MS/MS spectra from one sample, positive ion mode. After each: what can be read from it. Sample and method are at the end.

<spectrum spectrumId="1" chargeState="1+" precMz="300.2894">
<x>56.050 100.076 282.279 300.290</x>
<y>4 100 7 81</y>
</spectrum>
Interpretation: Ion formula C18H38NO2+; adduct and structure open. tR 62 s. CE 40.
Peaks: 56.050 C3H6N+; 100.076 C5H10NO+; 300.290 C18H38NO2+ precursor

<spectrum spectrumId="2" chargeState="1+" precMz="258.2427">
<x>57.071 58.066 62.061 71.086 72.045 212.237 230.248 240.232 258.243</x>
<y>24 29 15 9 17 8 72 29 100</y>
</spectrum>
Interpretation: Likely formula C15H31NO2 ([M+H]+, ion C15H32NO2+). Class: Carboxylic acids and derivatives. tR 63 s. CE 40.
Structure candidates for C15H31NO2 [M+H]+, most likely first: CCCCCCCCCCCCN(C=O)CCO (in silico) 0.20; other 0.80
Peaks: 57.071 C4H9+; 58.066 C3H8N+; 62.061 C2H8NO+ (C13H24O lost); 71.086 C5H11+ (C10H21NO2 lost); 72.045 C3H6NO+ (C12H26O lost); 212.237 C14H30N+ (CH2O2 lost); 230.248 C14H32NO+ (CO lost); 258.243 C15H32NO2+ precursor

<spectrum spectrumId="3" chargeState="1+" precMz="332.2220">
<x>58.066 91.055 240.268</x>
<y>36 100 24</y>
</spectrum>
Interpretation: Ion formula C20H30NO3+; adduct and structure open. tR 61 s. CE 40.
Peaks: 58.066 C3H8N+; 91.055 C7H7+

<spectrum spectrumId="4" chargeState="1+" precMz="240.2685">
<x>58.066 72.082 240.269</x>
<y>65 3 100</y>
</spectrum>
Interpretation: Ion formula C16H34N+; adduct and structure open. tR 60 s. CE 40.
Peaks: 58.066 C3H8N+ (C13H26 lost); 72.082 C4H10N+ (C12H24 lost); 240.269 C16H34N+ precursor

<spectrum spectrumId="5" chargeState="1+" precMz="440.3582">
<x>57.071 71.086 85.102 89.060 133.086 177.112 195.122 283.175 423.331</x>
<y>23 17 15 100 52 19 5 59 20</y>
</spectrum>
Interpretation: Likely formula C22H46O7 ([M+NH4]+, ion C22H50NO7+). Class: Organooxygen compounds. tR 58 s. CE 40.
Structure candidates for C22H46O7 [M+NH4]+, most likely first: CCCCCCCCCCOCCOCCOCCOCCOCCOCCO 0.45; CC(C)CCCCCCCOCCOCCOCCOCCOCCOCCO 0.06; other 0.49
Peaks: 57.071 C4H9+; 71.086 C5H11+; 85.102 C6H13+; 89.060 C4H9O2+; 133.086 C6H13O3+

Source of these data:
Sample origin: Mus musculus
MS platform: Thermo Q Exactive Plus Orbitrap
Method: positive ion mode, reversed phase C18
Genotype: Fgf21 floxed control (wild type)
Material: heart
Treatment: sham surgery (control)
Time: 8 weeks post-surgery
Sample: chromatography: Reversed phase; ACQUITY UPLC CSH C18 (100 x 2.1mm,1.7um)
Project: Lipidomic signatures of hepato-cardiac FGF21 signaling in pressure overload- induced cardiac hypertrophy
